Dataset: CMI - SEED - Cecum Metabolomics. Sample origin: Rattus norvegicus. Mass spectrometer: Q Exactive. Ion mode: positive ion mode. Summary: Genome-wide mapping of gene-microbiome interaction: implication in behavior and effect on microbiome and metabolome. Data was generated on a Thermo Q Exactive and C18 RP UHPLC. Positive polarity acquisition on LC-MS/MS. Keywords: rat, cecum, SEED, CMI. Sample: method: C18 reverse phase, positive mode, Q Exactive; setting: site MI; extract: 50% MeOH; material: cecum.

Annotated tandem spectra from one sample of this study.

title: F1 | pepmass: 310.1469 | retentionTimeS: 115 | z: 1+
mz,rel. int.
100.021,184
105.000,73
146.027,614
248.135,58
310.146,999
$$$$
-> Likely formula C16H23NO3S ([M+H]+, ion C16H24NO3S+). Class: Carboxylic acids and derivatives. (p = 0.98).
Ranked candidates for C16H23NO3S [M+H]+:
  CCC(C)(C)c1ccc(OCC2NC(C(=O)O)CS2)cc1: 0.16
  Cc1ccc(C(C)(C)C)c(OCC2NC(C(=O)O)CS2)c1: 0.04
  something else: 0.80
Peaks:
  m/z 100.021 C4H6NS+
  m/z 105.000 C3H5O2S+
  m/z 146.027 C5H8NO2S+
  m/z 310.146 C16H24NO3S+ (precursor)

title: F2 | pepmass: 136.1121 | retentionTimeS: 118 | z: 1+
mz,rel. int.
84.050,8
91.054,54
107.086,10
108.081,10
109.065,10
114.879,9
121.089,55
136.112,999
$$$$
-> Ion formula C9H14N+; adduct and structure open. (p = 1.00).
Peaks:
  m/z 91.054 C7H7+
  m/z 107.086 C8H11+
  m/z 108.081 C7H10N+
  m/z 121.089 C8H11N+•
  m/z 136.112 C9H14N+ (precursor)

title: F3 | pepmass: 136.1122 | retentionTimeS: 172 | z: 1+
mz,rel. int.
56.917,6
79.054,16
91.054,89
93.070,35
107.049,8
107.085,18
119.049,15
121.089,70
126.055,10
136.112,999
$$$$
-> Ion formula C9H14N+; adduct and structure open. (p = 1.00).
Peaks:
  m/z 79.054 C6H7+
  m/z 91.054 C7H7+
  m/z 93.070 C7H9+
  m/z 107.085 C8H11+
  m/z 121.089 C8H11N+•
  m/z 136.112 C9H14N+ (precursor)

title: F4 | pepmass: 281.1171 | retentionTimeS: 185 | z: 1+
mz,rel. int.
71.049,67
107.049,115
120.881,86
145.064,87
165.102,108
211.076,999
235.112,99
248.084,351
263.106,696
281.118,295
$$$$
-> Ion formula C18H17O3+; adduct and structure open. (p = 1.00).
Peaks:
  m/z 71.049 C4H7O+
  m/z 107.049 C7H7O+
  m/z 145.064 C10H9O+
  m/z 211.076 C14H11O2+
  m/z 235.112 C17H15O+
  m/z 248.084 C17H12O2+•
  m/z 263.106 C18H15O2+
  m/z 281.118 C18H17O3+ (precursor)

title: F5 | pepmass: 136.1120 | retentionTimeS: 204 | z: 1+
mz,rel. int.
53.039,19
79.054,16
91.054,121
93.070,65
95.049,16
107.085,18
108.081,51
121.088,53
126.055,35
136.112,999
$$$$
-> Ion formula C9H14N+; adduct and structure open. (p = 1.00).
Peaks:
  m/z 53.039 C4H5+
  m/z 79.054 C6H7+
  m/z 91.054 C7H7+
  m/z 93.070 C7H9+
  m/z 107.085 C8H11+
  m/z 108.081 C7H10N+
  m/z 121.088 C8H11N+•
  m/z 136.112 C9H14N+ (precursor)

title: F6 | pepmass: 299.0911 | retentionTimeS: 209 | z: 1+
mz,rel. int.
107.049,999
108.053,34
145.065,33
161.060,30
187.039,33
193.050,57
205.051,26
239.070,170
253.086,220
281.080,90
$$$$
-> Ion formula C17H15O5+; adduct and structure open. (p = 1.00).
Peaks:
  m/z 107.049 C7H7O+
  m/z 193.050 C10H9O4+
  m/z 239.070 C15H11O3+
  m/z 253.086 C16H13O3+
  m/z 281.080 C17H13O4+

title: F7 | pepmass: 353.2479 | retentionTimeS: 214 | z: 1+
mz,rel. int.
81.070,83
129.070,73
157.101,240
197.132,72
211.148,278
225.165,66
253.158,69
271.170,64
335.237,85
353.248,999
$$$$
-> Best ion formula, uncertain: C24H33O2+. Class: Steroids and steroid derivatives. (p = 0.78).
Peaks:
  m/z 81.070 C6H9+
  m/z 129.070 C10H9+
  m/z 157.101 C12H13+
  m/z 197.132 C15H17+
  m/z 211.148 C16H19+
  m/z 253.158 C18H21O+
  m/z 271.170 C18H23O2+
  m/z 335.237 C24H31O+
  m/z 353.248 C24H33O2+ (precursor)

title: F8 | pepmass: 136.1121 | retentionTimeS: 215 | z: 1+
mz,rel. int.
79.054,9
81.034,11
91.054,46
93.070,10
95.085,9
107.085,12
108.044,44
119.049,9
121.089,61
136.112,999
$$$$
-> Ion formula C9H14N+; adduct and structure open. (p = 1.00).
Peaks:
  m/z 79.054 C6H7+
  m/z 91.054 C7H7+
  m/z 93.070 C7H9+
  m/z 95.085 C7H11+
  m/z 107.085 C8H11+
  m/z 121.089 C8H11N+•
  m/z 136.112 C9H14N+ (precursor)

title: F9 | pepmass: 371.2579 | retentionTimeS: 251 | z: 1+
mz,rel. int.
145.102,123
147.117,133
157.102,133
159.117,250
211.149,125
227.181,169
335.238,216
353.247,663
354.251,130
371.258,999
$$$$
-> Ion formula C24H35O3+; adduct and structure open. (p = 1.00).
Peaks:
  m/z 145.102 C11H13+
  m/z 147.117 C11H15+
  m/z 157.102 C12H13+
  m/z 159.117 C12H15+
  m/z 335.238 C24H31O+
  m/z 353.247 C24H33O2+
  m/z 371.258 C24H35O3+ (precursor)

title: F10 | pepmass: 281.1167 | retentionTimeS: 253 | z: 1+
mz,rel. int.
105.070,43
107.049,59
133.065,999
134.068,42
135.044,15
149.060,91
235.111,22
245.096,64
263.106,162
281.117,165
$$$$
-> Ion formula C18H17O3+; adduct and structure open. Class: Furanoid lignans. (p = 0.98).
Ranked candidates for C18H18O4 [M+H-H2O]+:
  Enterolactone, O=C1OCC(Cc2cccc(O)c2)C1Cc1cccc(O)c1: 0.30
  something else: 0.70
Peaks:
  m/z 105.070 C8H9+
  m/z 107.049 C7H7O+
  m/z 133.065 C9H9O+
  m/z 149.060 C9H9O2+
  m/z 245.096 C18H13O+
  m/z 263.106 C18H15O2+
  m/z 281.117 C18H17O3+ (precursor)

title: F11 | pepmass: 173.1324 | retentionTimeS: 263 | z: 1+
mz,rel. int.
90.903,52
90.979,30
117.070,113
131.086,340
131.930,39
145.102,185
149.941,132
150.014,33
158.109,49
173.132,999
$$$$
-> Ion formula C13H17+; adduct and structure open. (p = 0.99).
Ranked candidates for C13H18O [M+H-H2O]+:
  4,6,7-trimethyl-1,2,3,4-tetrahydronaphthalen-1-ol, Cc1cc2c(cc1C)C(O)CCC2C: 0.10
  2,2,4,7-tetramethyl-1,3-dihydroinden-1-ol, Cc1ccc(C)c2c1CC(C)(C)C2O: 0.04
  something else: 0.86
Peaks:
  m/z 117.070 C9H9+
  m/z 131.086 C10H11+
  m/z 145.102 C11H13+
  m/z 158.109 C12H14+•
  m/z 173.132 C13H17+ (precursor)

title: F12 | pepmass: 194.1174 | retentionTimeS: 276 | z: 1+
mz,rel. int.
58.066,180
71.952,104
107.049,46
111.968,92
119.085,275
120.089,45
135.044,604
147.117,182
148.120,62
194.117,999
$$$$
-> Ion formula C11H16NO2+; adduct and structure open. (p = 0.99).
Ranked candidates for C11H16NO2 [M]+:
  (4-carboxyphenyl)methyl-trimethylazanium, C[N+](C)(C)Cc1ccc(C(=O)O)cc1: 0.24
  something else: 0.76
Peaks:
  m/z 58.066 C3H8N+
  m/z 107.049 C7H7O+
  m/z 119.085 C9H11+
  m/z 135.044 C8H7O2+
  m/z 194.117 C11H16NO2+ (precursor)

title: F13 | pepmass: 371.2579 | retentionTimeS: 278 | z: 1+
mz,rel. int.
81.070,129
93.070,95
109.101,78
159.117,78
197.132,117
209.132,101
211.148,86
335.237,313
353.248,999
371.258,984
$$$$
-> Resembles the [M+H-H2O]+ spectrum of 12-Ketolithocholic acid (CC(CCC(=O)O)C1CCC2C3CCC4CC(O)CCC4(C)C3CC(=O)C12C, m/z 373.2737); the precursor differs by -H2. That gives C24H35O3+. The formula is firmer than the structure.
Peaks:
  m/z 81.070 C6H9+
  m/z 93.070 C7H9+
  m/z 109.101 C8H13+
  m/z 159.117 C12H15+
  m/z 197.132 C15H17+
  m/z 209.132 C16H17+
  m/z 211.148 C16H19+
  m/z 335.237 C24H31O+
  m/z 353.248 C24H33O2+
  m/z 371.258 C24H35O3+ (precursor)

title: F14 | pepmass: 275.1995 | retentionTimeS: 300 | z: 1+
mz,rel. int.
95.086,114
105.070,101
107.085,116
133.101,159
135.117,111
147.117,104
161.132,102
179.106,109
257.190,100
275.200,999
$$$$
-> Ion formula C18H27O2+; adduct and structure open. (p = 0.99).
Peaks:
  m/z 95.086 C7H11+
  m/z 105.070 C8H9+
  m/z 107.085 C8H11+
  m/z 133.101 C10H13+
  m/z 135.117 C10H15+
  m/z 147.117 C11H15+
  m/z 161.132 C12H17+
  m/z 179.106 C11H15O2+
  m/z 257.190 C18H25O+
  m/z 275.200 C18H27O2+ (precursor)

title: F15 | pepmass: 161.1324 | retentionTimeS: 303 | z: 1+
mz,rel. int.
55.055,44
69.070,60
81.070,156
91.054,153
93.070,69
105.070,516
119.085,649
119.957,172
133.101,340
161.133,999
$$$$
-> Ion formula C12H17+; adduct and structure open. (p = 1.00).
Peaks:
  m/z 55.055 C4H7+
  m/z 69.070 C5H9+
  m/z 81.070 C6H9+
  m/z 91.054 C7H7+
  m/z 93.070 C7H9+
  m/z 105.070 C8H9+
  m/z 119.085 C9H11+
  m/z 133.101 C10H13+
  m/z 161.133 C12H17+ (precursor)

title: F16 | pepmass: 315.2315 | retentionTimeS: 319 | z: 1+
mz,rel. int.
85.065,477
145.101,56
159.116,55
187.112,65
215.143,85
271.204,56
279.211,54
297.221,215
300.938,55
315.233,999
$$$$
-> Ion formula C21H31O2+; adduct and structure open. (p = 1.00).
Peaks:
  m/z 85.065 C5H9O+
  m/z 145.101 C11H13+
  m/z 159.116 C12H15+
  m/z 187.112 C13H15O+
  m/z 215.143 C15H19O+
  m/z 271.204 C19H27O+
  m/z 279.211 C21H27+
  m/z 297.221 C21H29O+
  m/z 315.233 C21H31O2+ (precursor)

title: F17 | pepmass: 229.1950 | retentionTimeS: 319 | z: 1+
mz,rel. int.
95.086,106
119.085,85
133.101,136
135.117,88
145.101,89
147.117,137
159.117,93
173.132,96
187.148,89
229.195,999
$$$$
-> Ion formula C17H25+; adduct and structure open. (p = 0.99).
Peaks:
  m/z 95.086 C7H11+
  m/z 119.085 C9H11+
  m/z 133.101 C10H13+
  m/z 135.117 C10H15+
  m/z 145.101 C11H13+
  m/z 147.117 C11H15+
  m/z 159.117 C12H15+
  m/z 173.132 C13H17+
  m/z 187.148 C14H19+
  m/z 229.195 C17H25+ (precursor)

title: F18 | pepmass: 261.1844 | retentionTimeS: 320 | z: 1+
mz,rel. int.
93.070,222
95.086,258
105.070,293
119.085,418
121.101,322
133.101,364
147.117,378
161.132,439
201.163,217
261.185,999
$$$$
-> Ion formula C17H25O2+; adduct and structure open. (p = 1.00).
Peaks:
  m/z 93.070 C7H9+
  m/z 95.086 C7H11+
  m/z 105.070 C8H9+
  m/z 119.085 C9H11+
  m/z 121.101 C9H13+
  m/z 133.101 C10H13+
  m/z 147.117 C11H15+
  m/z 161.132 C12H17+
  m/z 201.163 C15H21+
  m/z 261.185 C17H25O2+ (precursor)

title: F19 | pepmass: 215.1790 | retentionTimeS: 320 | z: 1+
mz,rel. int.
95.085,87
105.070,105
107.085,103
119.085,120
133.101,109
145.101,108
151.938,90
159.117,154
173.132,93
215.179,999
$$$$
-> Ion formula C16H23+; adduct and structure open. (p = 1.00).
Peaks:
  m/z 95.085 C7H11+
  m/z 105.070 C8H9+
  m/z 107.085 C8H11+
  m/z 119.085 C9H11+
  m/z 133.101 C10H13+
  m/z 145.101 C11H13+
  m/z 159.117 C12H15+
  m/z 173.132 C13H17+
  m/z 215.179 C16H23+ (precursor)

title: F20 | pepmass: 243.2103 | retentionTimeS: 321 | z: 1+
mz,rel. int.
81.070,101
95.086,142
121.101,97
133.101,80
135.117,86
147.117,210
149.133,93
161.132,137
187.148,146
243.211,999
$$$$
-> Ion formula C18H27+; adduct and structure open. (p = 1.00).
Peaks:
  m/z 81.070 C6H9+
  m/z 95.086 C7H11+
  m/z 121.101 C9H13+
  m/z 133.101 C10H13+
  m/z 135.117 C10H15+
  m/z 147.117 C11H15+
  m/z 149.133 C11H17+
  m/z 161.132 C12H17+
  m/z 187.148 C14H19+
  m/z 243.211 C18H27+ (precursor)
